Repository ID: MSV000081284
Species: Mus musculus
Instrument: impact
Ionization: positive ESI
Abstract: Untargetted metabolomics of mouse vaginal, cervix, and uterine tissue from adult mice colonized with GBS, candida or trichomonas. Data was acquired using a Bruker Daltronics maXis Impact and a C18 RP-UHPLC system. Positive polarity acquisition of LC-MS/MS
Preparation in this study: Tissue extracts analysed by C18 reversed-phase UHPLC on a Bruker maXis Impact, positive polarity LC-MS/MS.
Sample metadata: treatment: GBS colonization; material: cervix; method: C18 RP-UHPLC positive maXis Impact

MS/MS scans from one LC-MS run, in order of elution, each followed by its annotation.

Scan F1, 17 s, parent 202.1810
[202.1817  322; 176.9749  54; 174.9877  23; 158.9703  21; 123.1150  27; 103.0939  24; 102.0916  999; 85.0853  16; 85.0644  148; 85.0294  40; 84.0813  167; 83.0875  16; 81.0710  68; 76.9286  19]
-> 4-Hydroxy-1-(2-hydroxyethyl)-2,2,6,6-tetramethylpiperidine, C11H23NO2, [M+H]+, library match (level 2). SMILES CC1(C)CC(O)CC(C)(C)N1CCO.
Peak formulas, by exact mass: 81.0710 = C6H9+; 84.0813 = C5H10N+ tetrahydropyridinium (piperidine type); 85.0644 = C5H9O+; 102.0916 = C5H12NO+; 202.1817 = C11H24NO2+ (precursor)

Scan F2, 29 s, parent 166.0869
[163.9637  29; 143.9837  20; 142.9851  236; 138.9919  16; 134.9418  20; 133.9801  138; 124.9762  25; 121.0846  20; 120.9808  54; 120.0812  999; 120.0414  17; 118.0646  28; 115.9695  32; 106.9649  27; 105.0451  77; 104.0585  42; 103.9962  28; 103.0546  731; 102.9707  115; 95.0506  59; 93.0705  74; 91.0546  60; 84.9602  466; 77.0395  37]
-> Phenylalanine, NC(Cc1ccccc1)C(=O)O; C9H11NO2, [M+H]+. No standard was run. Likely class: Carboxylic acids and derivatives.
Structure candidates for C9H11NO2 [M+H]+, most likely first: Phenylalanine, NC(Cc1ccccc1)C(=O)O, p=0.90; none of these, p=0.10
Peak formulas, by exact mass: 91.0546 = C7H7+ benzyl/tropylium; 93.0705 = C7H9+ (piece *Cc1ccccc1); 95.0506 = C6H7O+ (C3H5NO lost); 103.0546 = C8H7+ (CH5NO2 lost); 120.0812 = C8H10N+ phenylalanine immonium

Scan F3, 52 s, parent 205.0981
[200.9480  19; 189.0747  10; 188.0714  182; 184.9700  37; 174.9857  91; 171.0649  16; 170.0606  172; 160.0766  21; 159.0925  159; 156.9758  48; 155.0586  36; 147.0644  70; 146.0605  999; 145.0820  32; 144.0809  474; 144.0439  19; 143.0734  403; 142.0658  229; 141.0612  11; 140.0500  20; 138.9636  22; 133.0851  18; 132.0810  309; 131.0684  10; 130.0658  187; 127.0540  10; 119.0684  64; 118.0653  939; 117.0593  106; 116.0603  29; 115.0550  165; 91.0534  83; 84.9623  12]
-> C11H12N2O2, seen as [M+H]+. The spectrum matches Tryptophan, NC(Cc1c[nH]c2ccccc12)C(=O)O (MSI level 2).
Peak formulas, by exact mass: 91.0534 = C7H7+; 115.0550 = C9H7+ (C2H6N2O2 lost); 118.0653 = C8H8N+ (piece *c1c[nH]c2ccccc12); 127.0540 = C10H7+ (CH6N2O2 lost); 130.0658 = C9H8N+ indolylmethyl (quinolinium); 132.0810 = C9H10N+ (piece *Cc1c[nH]c2ccccc12); 142.0658 = C10H8N+ (CH5NO2 lost); 144.0809 = C10H10N+ (CH3NO2 lost); 146.0605 = C9H8NO+ (C2H5NO lost); 159.0925 = C10H11N2+ tryptophan immonium; 170.0606 = C11H8NO+ (H2O + NH3 lost); 188.0714 = C11H10NO2+ (NH3 lost)

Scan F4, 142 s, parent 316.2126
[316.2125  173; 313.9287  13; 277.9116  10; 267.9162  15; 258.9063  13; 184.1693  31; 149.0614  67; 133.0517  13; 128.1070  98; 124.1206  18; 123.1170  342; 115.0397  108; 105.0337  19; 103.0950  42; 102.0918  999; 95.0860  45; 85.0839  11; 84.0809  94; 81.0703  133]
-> Ion C16H30NO5+, likely [M+H]+ of C16H29NO5; structure open.
Structure candidates for C16H29NO5 [M+H]+, most likely first: COC(=O)CCC(=O)OCCN1C(C)(C)CC(O)CC1(C)C, p=0.11; CC1(C)CC(OC(=O)CCCC(=O)O)CC(C)(C)N1CCO (in silico), p=0.03; COC(=O)CCC(=O)OC1CC(C)(C)N(CCO)C(C)(C)C1 (in silico), p=0.03; none of these, p=0.83
Peak formulas, by exact mass: 81.0703 = C6H9+; 84.0809 = C5H10N+; 95.0860 = C7H11+; 102.0918 = C5H12NO+; 115.0397 = C5H7O3+; 123.1170 = C9H15+; 128.1070 = C7H14NO+; 149.0614 = C9H9O2+; 316.2125 = C16H30NO5+ (precursor)

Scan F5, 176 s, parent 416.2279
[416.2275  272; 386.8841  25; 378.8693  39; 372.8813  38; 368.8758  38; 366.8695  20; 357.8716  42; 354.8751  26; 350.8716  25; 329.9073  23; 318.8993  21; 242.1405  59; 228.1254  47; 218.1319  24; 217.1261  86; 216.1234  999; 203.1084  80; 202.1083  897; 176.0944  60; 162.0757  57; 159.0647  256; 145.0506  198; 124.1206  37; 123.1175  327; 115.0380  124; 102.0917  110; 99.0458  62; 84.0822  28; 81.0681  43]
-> Ion C20H34NO8+, likely [M+H]+ of C20H33NO8; structure open.
Structure candidates for C20H33NO8 [M+H]+, most likely first: COC(=O)CCC(=O)OCCN1C(C)(C)CC(OC(=O)CCC(=O)O)CC1(C)C (in silico), p=0.17; none of these, p=0.83
Peak formulas, by exact mass: 102.0917 = C5H12NO+; 115.0380 = C5H7O3+; 123.1175 = C9H15+; 145.0506 = C6H9O4+; 159.0647 = C7H11O4+; 162.0757 = C6H12NO4+; 202.1083 = C9H16NO4+; 203.1084 = C13H15O2+; 216.1234 = C10H18NO4+; 228.1254 = C11H18NO4+; 242.1405 = C12H20NO4+; 416.2275 = C20H34NO8+ (precursor)

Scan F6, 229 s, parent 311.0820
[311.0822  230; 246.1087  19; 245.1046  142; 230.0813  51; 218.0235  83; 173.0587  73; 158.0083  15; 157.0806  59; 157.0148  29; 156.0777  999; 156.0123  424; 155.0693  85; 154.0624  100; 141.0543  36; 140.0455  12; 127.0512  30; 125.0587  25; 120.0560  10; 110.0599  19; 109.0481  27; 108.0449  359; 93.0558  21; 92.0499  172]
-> Composition C12H15N4O4S+; not identified further. Likely class: Benzene and substituted derivatives.
Peak formulas, by exact mass: 92.0499 = C6H6N+; 108.0449 = C6H6NO+; 154.0624 = C6H8N3O2+; 156.0123 = C6H6NO2S+; 156.0777 = C6H10N3O2+; 218.0235 = C6H8N3O4S+ (C6H7N lost); 245.1046 = C12H13N4O2+ (H2O2S lost); 311.0822 = C12H15N4O4S+ (precursor)

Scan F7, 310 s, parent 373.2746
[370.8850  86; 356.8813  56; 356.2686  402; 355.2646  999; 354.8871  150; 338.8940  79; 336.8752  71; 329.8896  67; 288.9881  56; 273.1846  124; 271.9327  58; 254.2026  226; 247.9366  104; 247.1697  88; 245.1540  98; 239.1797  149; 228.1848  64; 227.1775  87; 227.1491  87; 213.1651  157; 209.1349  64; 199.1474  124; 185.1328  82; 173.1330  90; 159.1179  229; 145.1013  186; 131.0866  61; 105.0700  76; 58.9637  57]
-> cholic acid, CC(CCC(=O)O)C1CCC2C3C(O)CC4CC(O)CCC4(C)C3CC(O)C12C or a close isomer (C24H40O5, [M+H-2H2O]+). Likely class: Steroids and steroid derivatives.
Structure candidates for C24H40O5 [M+H-2H2O]+, most likely first: cholic acid, CC(CCC(=O)O)C1CCC2C3C(O)CC4CC(O)CCC4(C)C3CC(O)C12C, p=0.48; avicholic acid, CC(CCC(=O)O)C1C(O)CC2C3C(O)CC4CC(O)CCC4(C)C3CCC21C, p=0.05; CC(CCC(=O)O)C1CC2C3C(O)CC4CC(O)CCC4(C)C3CC(O)C2(C)C1, p=0.04; CC(CCC(=O)O)C1(O)CCC2C3C(O)CC4CC(O)CCC4(C)C3CCC21C, p=0.03; none of these, p=0.40
Peak formulas, by exact mass: 105.0700 = C8H9+; 131.0866 = C10H11+; 145.1013 = C11H13+; 159.1179 = C12H15+; 173.1330 = C13H17+; 185.1328 = C14H17+; 199.1474 = C15H19+; 213.1651 = C16H21+; 239.1797 = C18H23+; 245.1540 = C16H21O2+; 247.1697 = C16H23O2+; 273.1846 = C18H25O2+; 355.2646 = C24H35O2+ (H2O lost)

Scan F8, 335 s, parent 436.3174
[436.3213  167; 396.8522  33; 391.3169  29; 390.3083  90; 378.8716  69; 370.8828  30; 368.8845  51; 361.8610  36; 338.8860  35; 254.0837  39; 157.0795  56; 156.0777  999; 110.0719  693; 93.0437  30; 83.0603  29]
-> Ion C24H42N3O4+, likely [M+H]+ of C24H41N3O4; structure open. Likely class: Carboxylic acids and derivatives.
Peak formulas, by exact mass: 110.0719 = C5H8N3+; 156.0777 = C6H10N3O2+; 436.3213 = C24H42N3O4+ (precursor)

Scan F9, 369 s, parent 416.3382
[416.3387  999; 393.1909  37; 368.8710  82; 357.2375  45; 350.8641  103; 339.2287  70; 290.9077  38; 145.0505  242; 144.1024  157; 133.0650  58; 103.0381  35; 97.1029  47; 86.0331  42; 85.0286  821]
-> Level 3: CAR 16:0;O | C23H45NO5 | [M+H]+. Only the carbons, unsaturation and extra oxygens of the chain are known.
Peak formulas, by exact mass: 85.0286 = C4H5O2+; 103.0381 = C4H7O3+; 133.0650 = C9H9O+; 144.1024 = C7H14NO2+; 145.0505 = C6H9O4+; 416.3387 = C23H46NO5+ (precursor)

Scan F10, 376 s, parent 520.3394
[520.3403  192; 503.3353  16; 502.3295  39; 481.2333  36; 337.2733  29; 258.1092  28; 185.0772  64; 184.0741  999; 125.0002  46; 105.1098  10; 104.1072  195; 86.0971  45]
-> Fragments are those of a lysophosphatidylcholine. Mass fits LPC 18:2, C26H50NO7P, as [M+H]+.
Peak formulas, by exact mass: 86.0971 = C5H12N+; 104.1072 = C5H14NO+; 125.0002 = C2H6O4P+; 184.0741 = C5H15NO4P+; 520.3403 = C26H51NO7P+ (precursor)

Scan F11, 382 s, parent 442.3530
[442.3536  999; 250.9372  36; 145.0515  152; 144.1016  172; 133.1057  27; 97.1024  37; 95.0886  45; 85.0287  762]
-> Level 3: CAR 18:1;O | C25H47NO5 | [M+H]+. Only the carbons, unsaturation and extra oxygens of the chain are known.
Peak formulas, by exact mass: 85.0287 = C4H5O2+; 97.1024 = C7H13+; 144.1016 = C7H14NO2+; 442.3536 = C25H48NO5+ (precursor)

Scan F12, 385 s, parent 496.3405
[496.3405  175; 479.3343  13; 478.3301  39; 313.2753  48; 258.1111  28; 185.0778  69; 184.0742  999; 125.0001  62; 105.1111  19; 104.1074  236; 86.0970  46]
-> [M+H]+ of LPC 16:0, C24H50NO7P (rule-based lipid annotation).
Peak formulas, by exact mass: 86.0970 = C5H12N+; 104.1074 = C5H14NO+; 125.0001 = C2H6O4P+; 184.0742 = C5H15NO4P+; 313.2753 = C19H37O3+; 496.3405 = C24H51NO7P+ (precursor)

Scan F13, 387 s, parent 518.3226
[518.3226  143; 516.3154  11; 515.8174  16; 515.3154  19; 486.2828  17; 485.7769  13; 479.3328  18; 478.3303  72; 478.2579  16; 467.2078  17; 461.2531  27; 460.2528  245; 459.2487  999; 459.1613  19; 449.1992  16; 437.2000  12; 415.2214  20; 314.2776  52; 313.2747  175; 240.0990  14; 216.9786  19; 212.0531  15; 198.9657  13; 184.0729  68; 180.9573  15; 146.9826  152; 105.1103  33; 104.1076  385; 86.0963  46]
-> C24H50NO7P, [M+Na]+: LPC 16:0 or an isomer (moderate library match). Class: lysophosphatidylcholine.
Peak formulas, by exact mass: 86.0963 = C5H12N+; 104.1076 = C5H14NO+; 146.9826 = C2H5NaO4P+; 313.2747 = C19H37O3+; 415.2214 = C19H37NaO6P+; 459.2487 = C21H41NaO7P+ (C3H9N lost)

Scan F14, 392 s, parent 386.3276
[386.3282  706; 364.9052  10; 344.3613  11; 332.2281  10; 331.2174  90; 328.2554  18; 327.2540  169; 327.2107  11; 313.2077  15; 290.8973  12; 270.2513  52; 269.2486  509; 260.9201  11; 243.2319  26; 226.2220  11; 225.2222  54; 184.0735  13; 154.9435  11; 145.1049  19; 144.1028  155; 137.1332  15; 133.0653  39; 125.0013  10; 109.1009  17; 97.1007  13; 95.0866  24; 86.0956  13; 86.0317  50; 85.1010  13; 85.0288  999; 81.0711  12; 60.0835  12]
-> CAR 15:0, C22H43NO4, [M+H]+; acylcarnitine by its class-specific fragments.
Peak formulas, by exact mass: 85.0288 = C4H5O2+; 144.1028 = C7H14NO2+; 225.2222 = C15H29O+; 269.2486 = C17H33O2+; 327.2540 = C19H35O4+ (C3H9N lost); 386.3282 = C22H44NO4+ (precursor)

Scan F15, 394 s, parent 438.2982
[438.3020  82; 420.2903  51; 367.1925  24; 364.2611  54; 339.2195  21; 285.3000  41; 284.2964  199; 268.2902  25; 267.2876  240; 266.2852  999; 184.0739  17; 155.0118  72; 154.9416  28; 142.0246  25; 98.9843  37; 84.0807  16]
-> Tentative: LPE O-16:1 (C21H44NO6P, [M+H]+). Belongs to ether lysophosphatidylethanolamine.
Peak formulas, by exact mass: 84.0807 = C5H10N+; 98.9843 = H4O4P+; 155.0118 = C3H8O5P+; 266.2852 = C18H36N+; 284.2964 = C18H38NO+; 364.2611 = C18H39NO4P+ (C3H6O2 lost); 420.2903 = C21H43NO5P+ (H2O lost); 438.3020 = C21H45NO6P+ (precursor)

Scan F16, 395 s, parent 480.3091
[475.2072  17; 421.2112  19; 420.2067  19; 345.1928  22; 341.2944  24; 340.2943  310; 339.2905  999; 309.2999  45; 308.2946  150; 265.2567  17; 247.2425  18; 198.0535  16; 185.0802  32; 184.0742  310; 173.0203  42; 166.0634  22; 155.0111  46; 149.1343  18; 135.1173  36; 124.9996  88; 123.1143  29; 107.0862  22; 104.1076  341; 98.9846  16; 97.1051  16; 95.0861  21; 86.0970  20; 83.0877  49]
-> Composition C23H47NO7P+; not identified further. Likely class: Glycerophospholipids.
Peak formulas, by exact mass: 104.1076 = C5H14NO+; 124.9996 = C2H6O4P+; 155.0111 = C3H8O5P+; 173.0203 = C3H10O6P+; 184.0742 = C5H15NO4P+; 308.2946 = C20H38NO+; 339.2905 = C21H39O3+

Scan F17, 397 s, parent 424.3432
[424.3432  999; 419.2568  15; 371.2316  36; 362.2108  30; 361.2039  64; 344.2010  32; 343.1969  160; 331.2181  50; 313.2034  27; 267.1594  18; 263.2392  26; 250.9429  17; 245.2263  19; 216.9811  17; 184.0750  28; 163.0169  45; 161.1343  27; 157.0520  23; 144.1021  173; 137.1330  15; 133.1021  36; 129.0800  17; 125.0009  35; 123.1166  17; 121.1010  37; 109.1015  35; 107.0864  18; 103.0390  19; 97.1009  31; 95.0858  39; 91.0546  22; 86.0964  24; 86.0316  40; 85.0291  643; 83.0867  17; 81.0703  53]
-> [M+H]+ of CAR 18:2, C25H45NO4 (rule-based lipid annotation).
Peak formulas, by exact mass: 81.0703 = C6H9+; 85.0291 = C4H5O2+; 95.0858 = C7H11+; 97.1009 = C7H13+; 109.1015 = C8H13+; 121.1010 = C9H13+; 133.1021 = C10H13+; 144.1021 = C7H14NO2+; 263.2392 = C18H31O+; 424.3432 = C25H46NO4+ (precursor)

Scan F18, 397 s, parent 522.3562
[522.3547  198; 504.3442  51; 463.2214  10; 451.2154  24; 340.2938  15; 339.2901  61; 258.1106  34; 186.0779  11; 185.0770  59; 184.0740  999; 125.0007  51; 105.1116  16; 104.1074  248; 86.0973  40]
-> lysophosphatidylcholine; LPC 18:1; C26H52NO7P; [M+H]+.
Peak formulas, by exact mass: 104.1074 = C5H14NO+; 125.0007 = C2H6O4P+; 184.0740 = C5H15NO4P+; 339.2901 = C21H39O3+; 504.3442 = C26H51NO6P+ (H2O lost); 522.3547 = C26H53NO7P+ (precursor)
